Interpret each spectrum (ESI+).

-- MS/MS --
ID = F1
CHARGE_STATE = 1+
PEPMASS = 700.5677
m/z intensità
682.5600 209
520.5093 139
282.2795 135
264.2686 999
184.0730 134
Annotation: hexosylceramide; HexCer 18:1;O2/16:0; C40H77NO8; [M+H]+. Eluted at 19.3 min.
Peaks:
682.5600 = C40H76NO7+

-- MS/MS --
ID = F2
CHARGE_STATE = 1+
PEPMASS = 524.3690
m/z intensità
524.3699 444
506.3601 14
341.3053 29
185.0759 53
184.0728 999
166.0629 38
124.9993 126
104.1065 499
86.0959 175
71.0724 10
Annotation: Fragments are those of a lysophosphatidylcholine. Mass fits LPC 18:0, C26H54NO7P, as [M+H]+. The spectrum gives chain length, not branching or attachment site. Eluted at 13.2 min.
Peaks:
524.3699 = precursor
124.9993 = C2H6O4P+
104.1065 = C5H14NO+
86.0959 = C5H12N+

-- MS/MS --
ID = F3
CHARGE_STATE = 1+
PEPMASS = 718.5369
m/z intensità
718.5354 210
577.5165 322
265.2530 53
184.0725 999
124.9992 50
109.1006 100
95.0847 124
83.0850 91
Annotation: Ion formula C39H77NO8P+; adduct and structure open. Eluted at 17.4 min.
Peaks:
718.5354 = precursor
577.5165 = C37H69O4+
124.9992 = C2H6O4P+
109.1006 = C8H13+
95.0847 = C7H11+
83.0850 = C6H11+

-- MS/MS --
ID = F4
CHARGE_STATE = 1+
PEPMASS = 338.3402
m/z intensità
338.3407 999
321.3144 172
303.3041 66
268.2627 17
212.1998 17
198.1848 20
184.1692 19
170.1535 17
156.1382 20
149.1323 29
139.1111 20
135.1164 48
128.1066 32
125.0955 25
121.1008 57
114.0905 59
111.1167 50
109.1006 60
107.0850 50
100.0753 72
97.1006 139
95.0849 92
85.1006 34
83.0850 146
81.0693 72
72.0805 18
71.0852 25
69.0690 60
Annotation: [M+H]+ of C22H43NO. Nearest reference: FA 22:1 amide; the fit is partial. Double-bond position and branching are not determined. Eluted at 18.0 min.
Peaks:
338.3407 = precursor
321.3144 = C22H41O+
303.3041 = C22H39+
212.1998 = C13H26NO+
198.1848 = C12H24NO+
184.1692 = C11H22NO+
170.1535 = C10H20NO+
156.1382 = C9H18NO+
149.1323 = C11H17+
139.1111 = C9H15O+
135.1164 = C10H15+
128.1066 = C7H14NO+
125.0955 = C8H13O+
121.1008 = C9H13+
114.0905 = C6H12NO+
111.1167 = C8H15+
109.1006 = C8H13+
107.0850 = C8H11+
100.0753 = C5H10NO+
97.1006 = C7H13+
95.0849 = C7H11+
85.1006 = C6H13+
83.0850 = C6H11+
81.0693 = C6H9+
71.0852 = C5H11+
69.0690 = C5H9+

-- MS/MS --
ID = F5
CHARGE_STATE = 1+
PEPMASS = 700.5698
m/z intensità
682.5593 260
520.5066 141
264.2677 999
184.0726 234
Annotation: [M+H]+ of HexCer 34:1;O2, C40H77NO8. Eluted at 19.3 min.
Peaks:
682.5593 = C40H76NO7+
520.5066 = C34H66NO2+
264.2677 = C18H34N+

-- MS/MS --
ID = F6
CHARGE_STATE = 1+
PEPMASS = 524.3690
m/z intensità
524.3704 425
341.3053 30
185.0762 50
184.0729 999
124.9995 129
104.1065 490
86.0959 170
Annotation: Level 3: LPC 18:0 | C26H54NO7P | [M+H]+. Eluted at 13.3 min.
Peaks:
524.3704 = precursor
124.9995 = C2H6O4P+
104.1065 = C5H14NO+
86.0959 = C5H12N+

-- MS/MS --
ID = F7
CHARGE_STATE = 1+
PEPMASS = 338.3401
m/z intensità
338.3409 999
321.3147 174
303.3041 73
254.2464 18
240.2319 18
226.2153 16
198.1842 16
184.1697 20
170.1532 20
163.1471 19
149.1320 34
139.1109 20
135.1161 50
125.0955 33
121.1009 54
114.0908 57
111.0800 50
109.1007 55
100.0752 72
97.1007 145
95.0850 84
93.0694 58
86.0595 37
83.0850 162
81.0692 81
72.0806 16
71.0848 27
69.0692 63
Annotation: C22H43NO, [M+H]+: FA 22:1 amide or an isomer (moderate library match). The chain is known only by its carbons and double bonds. (fatty acid amide). Eluted at 17.9 min.
Peaks:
338.3409 = precursor
321.3147 = C22H41O+
303.3041 = C22H39+
254.2464 = C16H32NO+
240.2319 = C15H30NO+
226.2153 = C14H28NO+
198.1842 = C12H24NO+
184.1697 = C11H22NO+
170.1532 = C10H20NO+
163.1471 = C12H19+
149.1320 = C11H17+
139.1109 = C9H15O+
135.1161 = C10H15+
125.0955 = C8H13O+
121.1009 = C9H13+
114.0908 = C6H12NO+
111.0800 = C7H11O+
109.1007 = C8H13+
100.0752 = C5H10NO+
97.1007 = C7H13+
95.0850 = C7H11+
93.0694 = C7H9+
86.0595 = C4H8NO+
83.0850 = C6H11+
81.0692 = C6H9+
71.0848 = C5H11+
69.0692 = C5H9+

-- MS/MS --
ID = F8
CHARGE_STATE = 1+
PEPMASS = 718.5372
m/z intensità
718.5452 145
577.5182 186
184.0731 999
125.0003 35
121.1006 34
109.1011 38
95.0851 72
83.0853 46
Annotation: Ion formula C39H77NO8P+; adduct and structure open. Eluted at 17.1 min.
Peaks:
577.5182 = C37H69O4+
95.0851 = C7H11+
83.0853 = C6H11+

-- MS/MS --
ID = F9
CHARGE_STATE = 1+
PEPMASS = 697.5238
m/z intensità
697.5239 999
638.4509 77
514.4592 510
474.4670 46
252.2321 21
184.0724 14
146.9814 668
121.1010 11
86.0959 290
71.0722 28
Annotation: [M+Na]+ of SM 32:1;O2, C37H75N2O6P. Eluted at 17.4 min.
Peaks:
697.5239 = precursor
638.4509 = C34H66NNaO6P+
146.9814 = C2H5NaO4P+
86.0959 = C5H12N+

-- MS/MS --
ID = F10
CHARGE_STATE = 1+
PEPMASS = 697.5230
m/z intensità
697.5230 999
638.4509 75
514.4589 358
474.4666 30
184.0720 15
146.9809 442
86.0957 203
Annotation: [M+Na]+ of SM 32:1;O2, C37H75N2O6P. Eluted at 17.3 min.
Peaks:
697.5230 = precursor
638.4509 = C34H66NNaO6P+
474.4666 = C32H60NO+
146.9809 = C2H5NaO4P+
86.0957 = C5H12N+

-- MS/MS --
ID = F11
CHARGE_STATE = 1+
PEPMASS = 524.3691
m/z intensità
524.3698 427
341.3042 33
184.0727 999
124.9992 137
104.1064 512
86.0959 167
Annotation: Level 3: LPC 18:0 | C26H54NO7P | [M+H]+. Branching and the place of the chain on the backbone are not determined. Eluted at 13.3 min.
Peaks:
524.3698 = precursor
124.9992 = C2H6O4P+
104.1064 = C5H14NO+
86.0959 = C5H12N+

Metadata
Organism: Mus musculus
Mass spectrometer: impact II
Preparation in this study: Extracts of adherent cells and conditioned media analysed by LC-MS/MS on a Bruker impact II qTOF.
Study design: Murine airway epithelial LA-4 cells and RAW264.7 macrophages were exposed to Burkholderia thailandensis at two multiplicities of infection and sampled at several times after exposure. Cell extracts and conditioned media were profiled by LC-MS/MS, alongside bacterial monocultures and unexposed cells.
Sample: strain: LA-4; time: 3 h post exposure; material: cells
Study: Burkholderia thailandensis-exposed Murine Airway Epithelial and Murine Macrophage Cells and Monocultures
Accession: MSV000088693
